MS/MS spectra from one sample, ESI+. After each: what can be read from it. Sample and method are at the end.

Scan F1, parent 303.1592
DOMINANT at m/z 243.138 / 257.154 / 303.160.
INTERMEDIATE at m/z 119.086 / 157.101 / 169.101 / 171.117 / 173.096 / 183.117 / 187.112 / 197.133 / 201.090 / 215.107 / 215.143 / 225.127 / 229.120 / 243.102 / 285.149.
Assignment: The ion is C18H23O4+. Confidence 1.00. It comes off at 474 s.
Annotated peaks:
- 119.086: C9H11+ (C9H12O4 lost)
- 157.101: C12H13+ (C6H10O4 lost)
- 171.117: C13H15+ (C5H8O4 lost)
- 173.096: C12H13O+ (C6H10O3 lost)
- 183.117: C14H15+ (C4H8O4 lost)
- 187.112: C13H15O+ (C5H8O3 lost)
- 197.133: C15H17+ (C3H6O4 lost)
- 215.107: C14H15O2+ (C4H8O2 lost)
- 215.143: C15H19O+ (C3H4O3 lost)
- 225.127: C16H17O+ (C2H6O3 lost)
- 243.102: C15H15O3+ (C3H8O lost)
- 243.138: C16H19O2+ (C2H4O2 lost)
- 257.154: C17H21O2+ (CH2O2 lost)
- 285.149: C18H21O3+ (H2O lost)
- 303.160: C18H23O4+ precursor

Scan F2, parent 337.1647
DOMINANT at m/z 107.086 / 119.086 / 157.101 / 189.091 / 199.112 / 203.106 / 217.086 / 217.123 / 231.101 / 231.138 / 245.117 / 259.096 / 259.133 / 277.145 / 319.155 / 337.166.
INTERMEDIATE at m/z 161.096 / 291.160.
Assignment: C18H25O6+; most likely C18H24O6 as [M+H]+. No structure assigned. Confidence 0.89. It comes off at 475 s.
Annotated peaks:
- 107.086: C8H11+
- 119.086: C9H11+
- 157.101: C12H13+ (C6H12O6 lost)
- 161.096: C11H13O+ (C7H12O5 lost)
- 189.091: C12H13O2+ (C6H12O4 lost)
- 199.112: C14H15O+ (C4H10O5 lost)
- 203.106: C13H15O2+ (C5H10O4 lost)
- 217.086: C13H13O3+ (C5H12O3 lost)
- 217.123: C14H17O2+ (C4H8O4 lost)
- 231.138: C15H19O2+ (C3H6O4 lost)
- 259.133: C16H19O3+ (C2H6O3 lost)
- 277.145: C16H21O4+ (C2H4O2 lost)
- 291.160: C17H23O4+ (CH2O2 lost)
- 319.155: C18H23O5+ (H2O lost)
- 337.166: C18H25O6+ precursor

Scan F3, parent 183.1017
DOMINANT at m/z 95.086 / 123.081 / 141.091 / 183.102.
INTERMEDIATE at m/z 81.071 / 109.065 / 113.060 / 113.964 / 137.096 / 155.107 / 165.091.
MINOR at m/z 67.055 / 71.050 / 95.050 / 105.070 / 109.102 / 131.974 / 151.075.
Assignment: The ion is C10H15O3+. Confidence 1.00. It comes off at 476 s.
Annotated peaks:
- 67.055: C5H7+ (C5H8O3 lost)
- 71.050: C4H7O+ (C6H8O2 lost)
- 81.071: C6H9+ (C4H6O3 lost)
- 95.050: C6H7O+ (C4H8O2 lost)
- 95.086: C7H11+ (C3H4O3 lost)
- 105.070: C8H9+ (C2H6O3 lost)
- 109.065: C7H9O+ (C3H6O2 lost)
- 109.102: C8H13+ (C2H2O3 lost)
- 113.060: C6H9O2+ (C4H6O lost)
- 137.096: C9H13O+ (CH2O2 lost)
- 141.091: C8H13O2+ (C2H2O lost)
- 151.075: C9H11O2+ (CH4O lost)
- 155.107: C9H15O2+ (CO lost)
- 165.091: C10H13O2+ (H2O lost)
- 183.102: C10H15O3+ precursor

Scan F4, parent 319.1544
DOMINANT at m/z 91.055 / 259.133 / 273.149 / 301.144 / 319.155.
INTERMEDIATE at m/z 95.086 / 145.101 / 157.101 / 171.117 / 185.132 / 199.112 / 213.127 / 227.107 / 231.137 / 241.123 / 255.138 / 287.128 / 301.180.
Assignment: The ion is C18H23O5+. Confidence 0.99. It comes off at 479 s.
Annotated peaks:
- 91.055: C7H7+
- 95.086: C7H11+
- 145.101: C11H13+ (C7H10O5 lost)
- 157.101: C12H13+ (C6H10O5 lost)
- 171.117: C13H15+ (C5H8O5 lost)
- 185.132: C14H17+ (C4H6O5 lost)
- 199.112: C14H15O+ (C4H8O4 lost)
- 213.127: C15H17O+ (C3H6O4 lost)
- 227.107: C15H15O2+ (C3H8O3 lost)
- 241.123: C16H17O2+ (C2H6O3 lost)
- 255.138: C17H19O2+ (CH2O2 + H2O lost)
- 259.133: C16H19O3+ (C2H4O2 lost)
- 273.149: C17H21O3+ (CH2O2 lost)
- 287.128: C17H19O4+ (CH4O lost)
- 301.144: C18H21O4+ (H2O lost)
- 319.155: C18H23O5+ precursor

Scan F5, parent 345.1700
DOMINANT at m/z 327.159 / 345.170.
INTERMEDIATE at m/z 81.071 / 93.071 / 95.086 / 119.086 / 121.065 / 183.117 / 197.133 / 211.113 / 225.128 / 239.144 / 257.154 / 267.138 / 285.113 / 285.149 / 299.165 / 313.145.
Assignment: The ion is C20H25O5+. Confidence 1.00. It comes off at 483 s.
Annotated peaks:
- 81.071: C6H9+
- 93.071: C7H9+
- 95.086: C7H11+
- 119.086: C9H11+
- 121.065: C8H9O+
- 183.117: C14H15+ (C6H10O5 lost)
- 197.133: C15H17+ (C5H8O5 lost)
- 211.113: C15H15O+ (C5H10O4 lost)
- 225.128: C16H17O+ (C4H8O4 lost)
- 239.144: C17H19O+ (C3H6O4 lost)
- 257.154: C17H21O2+ (C3H4O3 lost)
- 285.113: C17H17O4+ (C3H8O lost)
- 285.149: C18H21O3+ (C2H4O2 lost)
- 299.165: C19H23O3+ (CH2O2 lost)
- 313.145: C19H21O4+ (CH4O lost)
- 327.159: C20H23O4+ (H2O lost)
- 345.170: C20H25O5+ precursor

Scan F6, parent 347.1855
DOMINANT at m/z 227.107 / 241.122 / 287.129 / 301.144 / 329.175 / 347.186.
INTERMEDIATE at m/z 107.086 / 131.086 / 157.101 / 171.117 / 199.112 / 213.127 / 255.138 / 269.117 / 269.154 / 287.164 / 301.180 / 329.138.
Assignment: The ion is C20H27O5+. Confidence 1.00. It comes off at 483 s.
Annotated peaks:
- 107.086: C8H11+
- 131.086: C10H11+
- 157.101: C12H13+ (C8H14O5 lost)
- 171.117: C13H15+ (C7H12O5 lost)
- 199.112: C14H15O+ (C6H12O4 lost)
- 213.127: C15H17O+ (C5H10O4 lost)
- 227.107: C15H15O2+ (C5H12O3 lost)
- 241.122: C16H17O2+ (C4H10O3 lost)
- 255.138: C17H19O2+ (C3H8O3 lost)
- 269.117: C17H17O3+ (C3H10O2 lost)
- 269.154: C18H21O2+ (C2H6O3 lost)
- 287.129: C17H19O4+ (C3H8O lost)
- 287.164: C18H23O3+ (C2H4O2 lost)
- 301.144: C18H21O4+ (C2H6O lost)
- 301.180: C19H25O3+ (CH2O2 lost)
- 329.175: C20H25O4+ (H2O lost)
- 347.186: C20H27O5+ precursor

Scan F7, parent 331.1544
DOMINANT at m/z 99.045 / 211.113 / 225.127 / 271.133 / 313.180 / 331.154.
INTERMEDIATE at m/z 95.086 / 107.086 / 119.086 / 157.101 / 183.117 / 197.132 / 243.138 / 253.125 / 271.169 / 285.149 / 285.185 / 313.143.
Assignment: The ion is C19H23O5+. Confidence 1.00. It comes off at 483 s.
Annotated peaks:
- 95.086: C7H11+
- 99.045: C5H7O2+
- 107.086: C8H11+
- 119.086: C9H11+
- 157.101: C12H13+ (C7H10O5 lost)
- 183.117: C14H15+ (C5H8O5 lost)
- 197.132: C15H17+ (C4H6O5 lost)
- 211.113: C15H15O+ (C4H8O4 lost)
- 225.127: C16H17O+ (C3H6O4 lost)
- 243.138: C16H19O2+ (C3H4O3 lost)
- 271.133: C17H19O3+ (C2H4O2 lost)
- 285.149: C18H21O3+ (CH2O2 lost)
- 313.143: C19H21O4+ (H2O lost)
- 331.154: C19H23O5+ precursor

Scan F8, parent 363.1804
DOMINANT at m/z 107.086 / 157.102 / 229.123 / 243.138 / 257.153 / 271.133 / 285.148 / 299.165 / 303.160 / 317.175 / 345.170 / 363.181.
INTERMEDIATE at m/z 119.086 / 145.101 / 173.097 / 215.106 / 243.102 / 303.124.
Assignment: C20H27O6+; most likely C20H26O6 as [M+H]+. No structure assigned. Confidence 0.87. It comes off at 485 s.
Annotated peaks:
- 107.086: C8H11+
- 119.086: C9H11+
- 145.101: C11H13+
- 157.102: C12H13+
- 173.097: C12H13O+ (C8H14O5 lost)
- 229.123: C15H17O2+ (C5H10O4 lost)
- 243.102: C15H15O3+ (C5H12O3 lost)
- 271.133: C17H19O3+ (C3H8O3 lost)
- 285.148: C18H21O3+ (C2H6O3 lost)
- 299.165: C19H23O3+ (CH2O2 + H2O lost)
- 303.124: C17H19O5+ (C3H8O lost)
- 303.160: C18H23O4+ (C2H4O2 lost)
- 317.175: C19H25O4+ (CH2O2 lost)
- 345.170: C20H25O5+ (H2O lost)
- 363.181: C20H27O6+ precursor

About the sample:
Listed for the study as a whole: Synechococcus, environmental samples
Instrument: Q Exactive
Material: marine DOM
Method: Neg mode, MS1
Title: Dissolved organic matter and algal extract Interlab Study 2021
Keywords: Marine water, Phytoplankton
